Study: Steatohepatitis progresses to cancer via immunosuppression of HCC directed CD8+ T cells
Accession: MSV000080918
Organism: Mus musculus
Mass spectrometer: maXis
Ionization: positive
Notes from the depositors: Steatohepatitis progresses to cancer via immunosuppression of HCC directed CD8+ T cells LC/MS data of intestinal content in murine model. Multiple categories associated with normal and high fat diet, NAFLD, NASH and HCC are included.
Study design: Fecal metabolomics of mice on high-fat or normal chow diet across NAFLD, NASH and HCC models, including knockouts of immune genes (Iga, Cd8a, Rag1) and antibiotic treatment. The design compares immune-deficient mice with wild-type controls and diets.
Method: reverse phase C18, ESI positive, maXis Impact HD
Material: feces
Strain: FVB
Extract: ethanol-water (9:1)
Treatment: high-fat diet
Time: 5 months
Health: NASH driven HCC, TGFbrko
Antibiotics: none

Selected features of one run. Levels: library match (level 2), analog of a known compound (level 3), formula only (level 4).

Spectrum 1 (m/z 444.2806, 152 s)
Abundant [above 33% of base peak]: 214.1174 [C9H16N3O3+] / 444.2802 [C20H38N5O6+ (precursor)] / 313.1843 [C14H25N4O4+] | Less abundant [8-33%]: 186.1202 / 231.1680 / 116.0712 [C5H10NO2+] / 197.0921 [C9H13N2O3+] / 169.0957 / 229.1526 / 200.1022 [C8H14N3O3+] / 86.0977 / 215.1225 / 442.2682 / 245.1873 [C12H25N2O3+] / 278.1120 / 136.0741 | Low abundance [below 8%]: 120.0802 [C8H10N+] / 268.1601 [C8H22N5O5+] / 132.1030 [C6H14NO2+] / 228.1345 [C10H18N3O3+] / 127.0838 / 141.1024 [C7H13N2O+] / 327.2009 [C15H27N4O4+] / 426.2702 [C20H36N5O5+ loss of H2O] / 200.1383 [C9H18N3O2+] / 441.7560 / 129.1013 [C6H13N2O+] / 442.2214
What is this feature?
Ion C20H38N5O6+, likely [M+H]+ of C20H37N5O6; structure open. Estimated probability 0.97.

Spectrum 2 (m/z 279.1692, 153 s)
Abundant [above 33% of base peak]: 120.0809 [C8H10N+] / 279.1694 [C15H23N2O3+ (precursor)] | Less abundant [8-33%]: 86.0976 [C5H12N+] / 121.0843 | Low abundance [below 8%]: 132.1017 [C6H14NO2+] / 233.1649 [C14H21N2O+ loss of CH2O2]
Identity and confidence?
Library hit: H-Phe-Leu-OH; C15H22N2O3; [M+H]+; CC(C)CC(NC(=O)C(N)Cc1ccccc1)C(=O)O. Could also be Phenylalanylisoleucine (CCC(C)C(NC(=O)C(N)Cc1ccccc1)C(=O)O). Compound class: Organic acids and derivatives > Carboxylic acids and derivatives.

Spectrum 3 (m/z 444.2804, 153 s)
Abundant [above 33% of base peak]: 214.1177 [C9H16N3O3+] / 444.2814 [C20H38N5O6+ (precursor)] / 313.1848 [C14H25N4O4+] / 186.1234 [C8H16N3O2+] | Less abundant [8-33%]: 231.1697 [C11H23N2O3+] / 442.2705 / 86.0975 [C5H12N+] / 229.1531 / 314.1820 [C13H24N5O4+] / 116.0707 [C5H10NO2+] / 427.2603 / 442.2002 / 197.0928 [C9H13N2O3+] / 129.1020 [C6H13N2O+] / 232.1727 / 276.2075 [C16H26N3O+] | Low abundance [below 8%]: 268.1620 [C8H22N5O5+] / 277.1934 / 187.1047 / 206.1118 [C7H16N3O4+] / 200.0975 / 180.0744 / 215.1343 / 127.0846 / 425.1979 / 169.0961 [C8H13N2O2+] / 286.1825 / 319.1448
Best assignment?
Ion C20H38N5O6+, likely [M+H]+ of C20H37N5O6; structure open. Estimated probability 0.95.

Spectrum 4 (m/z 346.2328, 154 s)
Abundant [above 33% of base peak]: 187.1427 [C9H19N2O2+] / 215.1382 [C10H19N2O3+] / 86.0971 [C5H12N+] / 346.2335 [C16H32N3O5+ (precursor)] | Less abundant [8-33%]: 233.1474 [C10H21N2O4+] / 185.1283 [C9H17N2O2+] / 216.1439 / 344.2154 / 213.1225 [C10H17N2O3+] / 116.0706 [C5H10NO2+] / 199.1803 [C11H23N2O+] / 227.1369 [C11H19N2O3+] / 188.1466 / 344.1460 / 344.2531 / 142.1248 | Low abundance [below 8%]: 227.1781 / 84.0464 / 186.1275 [C13H16N+] / 197.1306 [C15H17+] / 234.1172 / 344.1753 / 329.1194 / 199.1449 [C10H19N2O2+] / 183.1490 [C10H19N2O+] / 280.1637 [C14H22N3O3+ loss of C2H10O2] / 129.1024 [C6H13N2O+] / 159.0854
Which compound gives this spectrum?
Ion C16H32N3O5+, likely [M+H]+ of C16H31N3O5; structure open. Estimated probability 0.95.

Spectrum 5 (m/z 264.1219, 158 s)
Abundant [above 33% of base peak]: 264.1238 [C14H18NO4+ (precursor)] / 116.0702 [C5H10NO2+] / 120.0807 [C8H10N+] / 107.0505 | Less abundant [8-33%]: 86.0963 [C5H12N+] / 129.1005 / 228.1007 [C14H14NO2+ loss of 2 H2O] / 110.0732 / 195.1452 / 255.7957 / 244.1050 / 218.1193 / 248.1561 / 204.1058 / 105.0580 / 104.0539 / 129.0578 / 190.0348 | Low abundance [below 8%]: 185.1591 / 203.0739 / 211.1400 / 244.0822 / 245.2278 / 262.2368 / 143.1219 / 146.9944 / 157.1255 / 225.1357
Best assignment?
Ion C14H18NO4+, likely [M+H]+ of C14H17NO4; structure open. Class: Carboxylic acids and derivatives. Estimated probability 0.94.
